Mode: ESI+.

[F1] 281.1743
81.0705 32 C6H9+
83.0861 15 C6H11+
95.0861 39 C7H11+
98.9847 17
99.0446 24 C5H7O2+
107.0860 21 C8H11+
109.1017 39 C8H13+
121.1017 16 C9H13+
123.1171 31 C9H15+
135.1171 20 C10H15+
147.1171 17 C11H15+
149.1327 19 C11H17+
163.1485 16 C12H19+
175.1487 15 C13H19+
176.0833 15 C11H12O2+•
179.1068 24 C11H15O2+
195.1017 80 C11H15O3+ (C5H10O lost)
195.1377 38 C12H19O2+ (C4H6O2 lost)
207.1018 49 C12H15O3+ (C4H10O lost)
207.1183 16
221.1171 16 C13H17O3+ (C3H8O lost)
231.2109 23
245.2259 15
248.1411 63 C15H20O3+•
263.1640 100 C16H23O3+ (H2O lost)
263.2009 21
263.2366 15
281.1732 68 C16H25O4+ (precursor)
Annotation: Ion C16H25O4+, likely [M+H]+ of C16H24O4; structure open. (p = 0.76). It comes off at 10.5 min.

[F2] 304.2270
80.0500 3
85.0654 43 C5H9O+
91.0548 100 C7H7+
169.1012 6
209.1327 11 C16H17+ (C3H13NO2 lost)
211.1482 10 C16H19+ (C3H11NO2 lost)
212.2373 63
225.1634 4
227.1435 5 C16H19O+ (C3H11NO lost)
227.1803 2
251.1794 25 C19H23+ (2 H2O + NH3 lost)
269.1898 19 C19H25O+ (H2O + NH3 lost)
Annotation: Composition C19H30NO2+; not identified further. (p = 0.99). It comes off at 10.2 min.

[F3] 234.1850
105.0339 78 C7H5O+
108.0815 2
120.0811 22 C8H10N+
122.0603 2
128.1438 2
178.1228 7 C11H16NO+ (C4H8 lost)
216.1468 3
234.1853 100 C15H24NO+ (precursor)
Annotation: Ion C15H24NO+, likely [M+H]+ of C15H23NO; structure open. Class: Benzene and substituted derivatives. (p = 0.98). It comes off at 10.1 min.
Structure candidates for C15H23NO [M+H]+, most likely first: N,N-dibutylbenzamide, CCCCN(CCCC)C(=O)c1ccccc1, p=0.15; N-octylbenzamide, CCCCCCCCNC(=O)c1ccccc1, p=0.04; something else, p=0.81

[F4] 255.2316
79.0549 5 C6H7+
81.0705 27 C6H9+
83.0861 25 C6H11+
85.0655 9 C5H9O+
93.0705 13 C7H9+
95.0861 69 C7H11+
97.1016 22 C7H13+
99.0811 5 C6H11O+
107.0860 30 C8H11+
109.1016 100 C8H13+
111.1172 30 C8H15+
113.0964 19 C7H13O+
121.1015 33 C9H13+
123.1171 66 C9H15+
125.0965 4 C8H13O+
127.1121 10 C8H15O+
135.1170 39 C10H15+
137.1326 34 C10H17+
139.1120 6 C9H15O+
149.1326 39
151.1482 9 C11H19+
163.1481 30
177.1639 37 C13H21+ (C3H10O2 lost)
179.1794 11 C13H23+ (C3H8O2 lost)
191.0857 6
195.1384 6
219.2110 32 C16H27+ (2 H2O lost)
255.2323 25 C16H31O2+ (precursor)
Annotation: Composition C16H31O2+; not identified further. (p = 1.00). It comes off at 10.3 min.

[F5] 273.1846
83.0857 5 C6H11+
85.1014 4
87.0264 3
89.0603 50
95.0856 2
97.1018 10 C7H13+
111.1165 3
129.0701 55 C10H9+
131.0850 4
141.0693 4
143.0849 3
157.1012 13 C12H13+
159.1170 41 C12H15+
171.1169 24 C13H15+
173.1311 3
181.1012 32
183.1164 3
185.1326 54 C14H17+ (C4H8O2 lost)
199.1116 14 C14H15O+ (C4H10O lost)
203.1067 19 C13H15O2+ (C5H10 lost)
211.1490 8 C16H19+ (C2H6O2 lost)
213.1274 8 C15H17O+ (C3H8O lost)
213.1637 11 C16H21+ (C2H4O2 lost)
217.1210 3
227.1794 44 C17H23+ (CH2O2 lost)
237.1638 100 C18H21+ (2 H2O lost)
255.1744 57 C18H23O+ (H2O lost)
273.1828 39 C18H25O2+ (precursor)
Annotation: Composition C18H25O2+; not identified further. (p = 1.00). It comes off at 10.5 min.

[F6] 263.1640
91.0548 2
93.0705 6 C7H9+
95.0860 4
105.0339 24 C7H5O+
129.0700 3
131.0858 2
139.0755 14 C8H11O2+
143.0856 7 C11H11+
171.1169 100 C13H15+ (C3H8O3 lost)
181.1012 12 C14H13+ (C2H10O3 lost)
189.1276 11 C13H17O+ (C3H6O2 lost)
199.1118 15 C14H15O+ (C2H8O2 lost)
217.1225 5 C14H17O2+ (C2H6O lost)
Annotation: Composition C16H23O3+; not identified further. (p = 1.00). It comes off at 10.2 min.

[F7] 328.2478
81.0705 23 C6H9+
85.0656 8 C5H9O+
93.0705 14 C7H9+
95.0860 25 C7H11+
107.0866 11 C8H11+
109.1018 18 C8H13+
121.1010 10 C9H13+
135.0809 12 C9H11O+
142.1591 10 C9H20N+
149.1331 8 C11H17+
156.1750 14 C10H22N+
193.1598 10 C13H21O+
195.1378 100 C12H19O2+
209.1181 17
210.1211 10
211.1242 16
212.1260 21
227.1265 9
239.1181 14
240.1209 26
251.2012 13 C16H27O2+ (C2H7NO2 lost)
275.1985 10
283.1159 16
283.1908 95 C16H27O4+ (C2H7N lost)
292.2728 17
293.2098 12
310.2829 15
328.2494 60 C18H34NO4+ (precursor)
Annotation: Composition C18H34NO4+; not identified further. (p = 0.94). It comes off at 10.1 min.

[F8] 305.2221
94.0657 50 C6H8N+
111.0444 82 C6H7O2+
146.0599 17 C9H8NO+
158.0967 5 C11H12N+
186.0915 32
204.1020 30 C12H14NO2+
260.1645 100 C16H22NO2+ (C2H7N lost)
Annotation: Ion formula probably C18H29N2O2+. (p = 0.87). It comes off at 10.1 min.

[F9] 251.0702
81.0707 2
82.9900 13
85.1017 3
95.0863 3
105.0342 4 C7H5O+
109.0653 3
123.1178 2
135.1169 3
137.0964 2
145.0285 4 C9H5O2+
152.0622 5
153.0702 4 C12H9+ (C4H2O3 lost)
165.0700 10 C13H9+ (C3H2O3 lost)
166.0782 2
167.0857 100 C13H11+ (C3O3 lost)
177.0703 5 C14H9+ (C2H2O3 lost)
178.0778 16 C14H10+•
179.0857 15 C14H11+ (C2O3 lost)
181.0651 9 C13H9O+ (C3H2O2 lost)
194.0729 6
195.0807 77 C14H11O+ (C2O2 lost)
205.0635 12
215.1803 2
223.0754 100 C15H11O2+ (CO lost)
233.0597 19
233.1910 3
251.0701 17 C16H11O3+ (precursor)
Annotation: Level 3: related to the [M+H-H2O]+ ion of 2',5'-dihydroxychalcone, O=C(C=Cc1ccccc1)c1cc(O)ccc1O, with +CO (+27.9949 Da). That gives C16H11O3+. Treat the relationship as a lead only. It comes off at 10.2 min.

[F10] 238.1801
119.0859 7 C9H11+
120.0368 2
137.0598 8 C8H9O2+
137.0964 7 C9H13O+
147.0810 4
151.0757 24 C9H11O2+ (C5H13N lost)
161.1335 3
165.0912 100 C10H13O2+ (C4H11N lost)
196.0746 2
221.1538 42 C14H21O2+ (NH3 lost)
238.1838 3
Annotation: Composition C14H24NO2+; not identified further. (p = 1.00). It comes off at 10.2 min.

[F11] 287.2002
85.0654 100 C5H9O+
143.0858 4
157.1015 4
167.0855 4
169.1012 22 C13H13+
175.0156 31
181.1005 3
183.1170 5 C14H15+
185.1327 4 C14H17+
199.1488 2
209.1326 38 C16H17+ (C3H10O2 lost)
211.1481 27 C16H19+ (C3H8O2 lost)
225.1638 12 C17H21+ (C2H6O2 lost)
227.1433 6 C16H19O+ (C3H8O lost)
227.1790 6 C17H23+ (C2H4O2 lost)
251.1794 44 C19H23+ (2 H2O lost)
269.1899 25 C19H25O+ (H2O lost)
287.2010 2 C19H27O2+ (precursor)
Annotation: Composition C19H27O2+; not identified further. (p = 0.99). It comes off at 10.2 min.

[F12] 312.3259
83.0861 6 C6H11+
97.1017 3
119.0858 3
142.1591 11 C9H20N+
156.1748 100 C10H22N+
170.1903 11 C11H24N+
Annotation: Composition C20H42NO+; not identified further. (p = 0.99). It comes off at 10.4 min.

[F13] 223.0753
95.0860 7
105.0342 3
107.0858 5
109.1015 5
112.9670 6
121.1016 7
123.1172 6
135.1171 4
145.0280 3
149.0235 55
152.0623 7
153.0701 5 C12H9+ (C3H2O2 lost)
158.9729 6
165.0697 10 C13H9+ (C2H2O2 lost)
166.0774 3
167.0857 100 C13H11+ (C2O2 lost)
177.0549 10
177.0698 7 C14H9+ (CH2O2 lost)
178.0783 7
179.0863 6 C14H11+ (CO2 lost)
181.0650 9 C13H9O+ (C2H2O lost)
181.9889 3
187.1482 3
194.0732 6
195.0806 61 C14H11O+ (CO lost)
205.1595 5
208.0873 3
223.0764 39 C15H11O2+ (precursor)
Annotation: Composition C15H11O2+; not identified further. (p = 1.00). It comes off at 10.3 min.
Structure candidates for C15H10O2 [M+H]+, most likely first: benzalcoumaranone, O=C1Oc2ccccc2C1=Cc1ccccc1, p=0.25; 3-(phenylmethylene)-1-isobenzofuranone, O=C1OC(=Cc2ccccc2)c2ccccc21, p=0.07; 3-Phenylcoumarin, O=c1oc2ccccc2cc1-c1ccccc1, p=0.06; 4-phenylisochromen-1-one, O=c1occ(-c2ccccc2)c2ccccc12, p=0.03; something else, p=0.59

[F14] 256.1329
81.0706 6 C6H9+
89.0602 3
93.0703 4 C7H9+
94.0910 3
95.0861 4 C7H11+
105.0340 3 C7H5O+
109.1018 6 C8H13+
119.0857 3 C9H11+
121.1017 3 C9H13+
133.0858 6
134.0603 4 C8H8NO+
185.1198 4 C13H15N+•
186.0912 4 C12H12NO+ (C4H6O lost)
198.1283 3 C14H16N+ (C2H2O2 lost)
199.1362 4 C14H17N+•
200.1073 5 C13H14NO+ (C3H4O lost)
203.1797 6
213.0789 4 C13H11NO2+•
214.0869 6 C13H12NO2+ (C3H6 lost)
214.1225 15 C14H16NO+ (C2H2O lost)
221.1880 3
228.1387 11 C15H18NO+ (CO lost)
238.1231 8 C16H16NO+ (H2O lost)
238.1593 6
239.1499 4
239.2009 5
241.0910 5
256.1341 100 C16H18NO2+ (precursor)
Annotation: Composition C16H18NO2+; not identified further. (p = 0.97). It comes off at 10.1 min.

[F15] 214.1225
95.0858 1 C7H11+
102.0916 1
121.0890 1 C8H11N+•
141.0003 2
149.9405 2
153.1526 1
157.0887 1
158.0270 1
158.0962 2 C11H12N+ (C3H4O lost)
167.0727 1
168.0808 1 C12H10N+ (C2H6O lost)
180.0808 5 C13H10N+ (CH6O lost)
181.0890 5 C13H11N+•
182.1542 1
194.0964 1
196.1123 12 C14H14N+ (H2O lost)
214.1227 100 C14H16NO+ (precursor)
Annotation: Ion C14H16NO+, likely [M+H]+ of C14H15NO; structure open. (p = 0.92). It comes off at 10.3 min.

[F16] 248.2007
109.1016 5 C8H13+
122.0967 5 C8H12N+
166.0349 2
174.1274 3
192.1016 6
225.0430 62
227.0222 14
230.1904 100 C16H24N+ (H2O lost)
248.2008 21 C16H26NO+ (precursor)
Annotation: Ion C16H26NO+, likely [M+H]+ of C16H25NO; structure open. (p = 0.98). It comes off at 10.5 min.

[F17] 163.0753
83.0861 4
89.0603 28
101.0965 5
105.0339 100 C7H5O+ (C3H6O lost)
107.0706 7
163.0754 28 C10H11O2+ (precursor)
Annotation: Composition C10H11O2+; not identified further. (p = 1.00). It comes off at 10.4 min.

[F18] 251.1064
91.0548 10 C7H7+
95.0862 3
105.0340 11 C7H5O+
105.0705 4
107.0860 3
109.1016 2
117.0705 4 C9H9+
119.0858 2
121.1016 3
129.0701 15 C10H9+
145.0280 6 C9H5O2+
152.0622 6
153.0697 9 C12H9+ (C5H6O2 lost)
165.0699 11 C13H9+ (C4H6O2 lost)
167.0857 100 C13H11+ (C4H4O2 lost)
177.0698 8 C14H9+ (C3H6O2 lost)
178.0778 35 C14H10+•
179.0856 74 C14H11+ (C3H4O2 lost)
181.0652 8 C13H9O+ (C4H6O lost)
194.0728 11 C14H10O+•
195.0806 78 C14H11O+ (C3H4O lost)
195.1174 2
205.0645 78 C15H9O+ (C2H6O lost)
215.1802 4
223.0755 99 C15H11O2+ (C2H4 lost)
233.0601 13
233.1907 5
251.1065 30 C17H15O2+ (precursor)
Annotation: Composition C17H15O2+; not identified further. (p = 1.00). It comes off at 10.3 min.

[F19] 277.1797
89.0239 17 C3H5O3+
91.0281 12
91.0542 6 C7H7+
105.0703 7 C8H9+
117.0548 11 C5H9O3+
118.0581 6
119.0593 8
121.1014 10 C9H13+
137.0596 6 C8H9O2+
143.0856 6 C11H11+
145.1015 6 C11H13+
149.0234 100 C8H5O3+
161.0961 89 C11H13O+
163.0755 10 C10H11O2+
165.0547 50 C9H9O3+
173.1325 8 C13H17+
175.1120 27 C12H15O+
179.1065 22 C11H15O2+ (C6H10O lost)
185.1329 17 C14H17+ (C3H8O3 lost)
193.1227 6 C12H17O2+ (C5H8O lost)
201.1620 6
203.1066 66 C13H15O2+ (C4H10O lost)
203.1422 6
219.1385 12 C14H19O2+ (C3H6O lost)
221.1172 98 C13H17O3+ (C4H8 lost)
241.1950 9
259.2056 30
277.1786 24 C17H25O3+ (precursor)
Annotation: Composition C17H25O3+; not identified further. (p = 1.00). It comes off at 10.4 min.

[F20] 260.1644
94.0656 44 C6H8N+
111.0444 100 C6H7O2+
146.0600 15 C9H8NO+
158.0964 6 C11H12N+
186.0914 15 C12H12NO+ (C4H10O lost)
204.1019 19 C12H14NO2+ (C4H8 lost)
260.1646 20 C16H22NO2+ (precursor)
Annotation: Composition C16H22NO2+; not identified further. Class: Benzene and substituted derivatives. (p = 0.99). It comes off at 10.1 min.

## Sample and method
Source given for the study: environmental samples
Acquired on: Q Exactive
Study design: Marine dissolved organic matter from surface seawater at a pier was analysed by two-dimensional LC-MS/MS. Fractions from the first-dimension separation and pooled samples were measured, with blanks for background.
This injection: setting: surface seawater, pier; method: acidic mobile phase; material: seawater dissolved organic matter
Study: 2D-DOM I
MassIVE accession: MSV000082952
